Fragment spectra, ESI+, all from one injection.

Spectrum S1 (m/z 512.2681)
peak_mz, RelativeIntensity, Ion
126.022, 138, C2H8NO3S+
199.150, 71, C15H19+
208.065, 48, C7H14NO4S+
209.134, 1000, C16H17+
210.137, 185, 
227.144, 152, C16H19O+
293.192, 46, 
315.212, 104, 
333.223, 400, 
334.226, 94, 
351.233, 270, 
352.236, 87, 
369.244, 42, 
458.237, 79, 
476.247, 206, C26H38NO5S+ loss of 2 H2O
477.251, 75, 
Assignment: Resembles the [M+H-H2O]+ spectrum of Taurocholic acid (CC(CCC(=O)NCCS(=O)(=O)O)C1CCC2C3C(O)CC4CC(O)CCC4(C)C3CC(O)C12C, m/z 498.2884); the precursor differs by +O -H2. That gives C26H42NO7S+. The link is tentative. Elutes at 3.8 min.

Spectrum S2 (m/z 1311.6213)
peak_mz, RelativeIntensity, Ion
97.028, 47, C5H5O2+
109.029, 58, C6H5O2+
127.040, 143, C6H7O3+
141.019, 81, C6H5O4+
145.050, 129, C6H9O4+
159.030, 62, C6H7O5+
163.061, 224, C6H11O5+
169.051, 111, C8H9O4+
187.061, 339, C8H11O5+
203.182, 48, C15H23+
205.072, 1000, C8H13O6+
206.076, 91, 
223.061, 50, C11H11O5+
241.072, 89, C11H13O6+
247.082, 90, C10H15O7+
283.083, 78, C13H15O7+
301.093, 72, C13H17O8+
319.104, 93, C13H19O9+
321.082, 54, C12H17O10+
337.114, 156, C13H21O10+
421.348, 365, C30H45O+
422.350, 114, 
439.358, 559, C30H47O2+
440.361, 183, 
457.369, 356, C30H49O3+
458.374, 118, 
597.377, 61, 
615.388, 91, 
Assignment: Ion formula C61H99O30+; adduct and structure open. Elutes at 4.0 min.

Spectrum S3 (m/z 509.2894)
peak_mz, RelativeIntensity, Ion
85.028, 251, C4H5O2+
126.023, 438, C2H8NO3S+
144.102, 134, C7H14NO2+
162.114, 44, C7H16NO3+
177.165, 122, C13H21+
187.149, 52, C14H19+
195.176, 101, C13H23O+
241.181, 101, C14H25O3+
259.193, 256, C14H27O4+
297.206, 118, 
325.200, 94, 
330.175, 172, C16H28NO4S+
335.236, 51, C16H35N2O3S+
348.185, 81, C16H30NO5S+
383.291, 141, C21H39N2O4+
384.276, 945, C21H38NO5+
385.280, 236, 
386.283, 39, 
509.290, 1000, C23H45N2O8S+ (precursor)
Assignment: C23H45N2O8S+; most likely C23H44N2O8S as [M+H]+. No structure assigned. Class: Fatty Acyls. Elutes at 4.1 min.
Candidates for C23H44N2O8S [M+H]+, with the chance of each: 0.22 C[N+](C)(C)CC(CC(=O)[O-])OC(=O)CCCCCCCCCCCCC(=O)NCCS(=O)(=O)O (in silico); 0.78 none of these

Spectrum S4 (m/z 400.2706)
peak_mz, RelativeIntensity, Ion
81.069, 55, C6H9+
85.028, 237, C4H5O2+
91.055, 106, C7H7+
93.071, 59, C7H9+
95.085, 171, C7H11+
105.071, 110, C8H9+
107.086, 93, C8H11+
109.101, 81, C8H13+
117.071, 207, C9H9+
119.086, 264, C9H11+
121.101, 91, C9H13+
133.101, 169, C10H13+
135.119, 119, C10H15+
137.099, 48, 
144.103, 257, C7H14NO2+
145.103, 109, C11H13+
157.049, 49, C7H9O4+
159.118, 111, C12H15+
161.133, 365, C12H17+
163.150, 67, C12H19+
173.045, 48, C7H9O5+
175.149, 62, C13H19+
177.130, 95, 
232.119, 406, C10H18NO5+
233.123, 60, 
305.177, 59, C18H25O4+ loss of C3H13NO2
398.254, 320, 
400.269, 1000, C21H38NO6+ (precursor)
Assignment: acylcarnitine; CAR 14:2;O2; C21H37NO6; [M+H]+. The places of the oxygens and of any double bond are not determined. Elutes at 3.9 min.

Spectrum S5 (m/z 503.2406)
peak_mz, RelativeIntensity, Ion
144.101, 50, C7H14NO2+
148.005, 1000, 
149.007, 50, 
234.148, 101, 
318.169, 45, 
319.154, 253, 
342.136, 147, C14H25NNaO5S+
374.163, 92, 
444.167, 234, C18H31NNaO8S+ loss of C3H9N
445.168, 71, 
503.238, 323, C21H40N2NaO8S+ (precursor)
Assignment: C21H40N2NaO8S+; most likely C21H40N2O8S as [M+Na]+. No structure assigned. Class: Fatty Acyls. Elutes at 3.6 min.
Candidates for C21H40N2O8S [M+Na]+, with the chance of each: 0.22 C[N+](C)(C)CC(CC(=O)[O-])OC(=O)CCCCCCCCCCC(=O)NCCS(=O)(=O)O (in silico); 0.78 none of these

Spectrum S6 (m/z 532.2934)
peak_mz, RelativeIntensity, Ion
126.022, 265, C2H8NO3S+
157.102, 83, C12H13+
159.117, 68, C12H15+
183.119, 55, C14H15+
185.132, 55, C14H17+
197.135, 66, 
199.149, 88, C15H19+
208.065, 194, C7H14NO4S+
209.133, 155, C16H17+
211.150, 70, C16H19+
223.150, 57, C17H19+
225.165, 120, C17H21+
227.144, 274, C16H19O+
228.150, 53, 
235.150, 107, C18H19+
249.166, 54, 
253.160, 181, C18H21O+
317.228, 389, 
318.230, 86, 
335.238, 1000, C24H31O+
336.242, 249, 
352.159, 47, 
353.249, 102, 
378.175, 56, 
460.252, 693, C26H38NO4S+ loss of H8O4
461.255, 210, 
462.255, 81, 
478.264, 199, C26H40NO5S+ loss of 3 H2O
Assignment: C26H46NO8S+; most likely C26H45NO8S as [M+H]+. No structure assigned. Elutes at 3.6 min.
Candidates for C26H45NO8S [M+H]+, with the chance of each: 0.04 CC(CCC(=O)NCCS(=O)(=O)O)C1CCC2(O)C3C(O)CC4CC(O)CC(O)C4(C)C3CCC12C; 0.03 CC(CCC(=O)NCCS(=O)(=O)O)C1CCC2C3C(O)C(O)C4CC(O)CCC4(C)C3CC(O)C12C (in silico); 0.03 CC(CCC(=O)NCCS(=O)(=O)O)C1CCC2C3C(O)CC4CC(O)CC(O)C4(C)C3CC(O)C12C (in silico); 0.90 none of these

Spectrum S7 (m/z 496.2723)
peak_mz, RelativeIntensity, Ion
126.023, 1000, C2H8NO3S+
145.102, 177, C11H13+
157.102, 415, C12H13+
159.118, 296, C12H15+
169.102, 124, C13H13+
173.136, 124, C10H21S+
183.117, 229, C14H15+
184.076, 124, C12H10NO+
185.134, 142, C14H17+
197.136, 275, C12H21S+
199.148, 224, C15H19+
208.065, 411, C7H14NO4S+
209.134, 332, C16H17+
210.138, 120, 
211.150, 314, 
223.149, 195, C17H19+
225.165, 247, C17H21+
227.144, 293, C16H19O+
235.150, 230, 
252.189, 102, 
253.161, 169, 
317.229, 588, 
335.238, 824, 
336.240, 236, 
353.247, 118, C24H33O2+
460.252, 343, C26H38NO4S+ loss of 2 H2O
461.255, 158, 
478.264, 143, C26H40NO5S+ loss of H2O
Assignment: Ion formula C26H42NO6S+; adduct and structure open. Class: Steroids and steroid derivatives. Elutes at 3.9 min.

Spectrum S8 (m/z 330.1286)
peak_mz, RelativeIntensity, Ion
93.070, 79, C7H9+
120.081, 346, C8H10N+
121.086, 57, 
136.077, 184, C8H10NO+
149.072, 477, C8H9N2O+
150.092, 453, C9H12NO+
151.099, 177, 
168.103, 76, C9H14NO2+
182.065, 1000, C9H12NOS+
183.067, 110, 
184.061, 44, 
297.148, 131, 
330.129, 136, C17H20N3O2S+ (precursor)
Assignment: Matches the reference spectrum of Ufiprazole. Formula C17H19N3O2S, ion [M+H]+, structure COc1ccc2nc(SCc3ncc(C)c(OC)c3C)[nH]c2c1. Elutes at 3.7 min.

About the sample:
Sample origin: Acinonyx jubatus
Acquired on: maXis
Preparation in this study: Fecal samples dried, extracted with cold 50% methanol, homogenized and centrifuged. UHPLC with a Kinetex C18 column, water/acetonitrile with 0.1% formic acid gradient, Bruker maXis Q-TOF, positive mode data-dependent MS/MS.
Run details: material: feces; treatment: beef-only diet; extract: 50% methanol; method: C18 UHPLC, maXis Q-TOF, positive mode
Dataset: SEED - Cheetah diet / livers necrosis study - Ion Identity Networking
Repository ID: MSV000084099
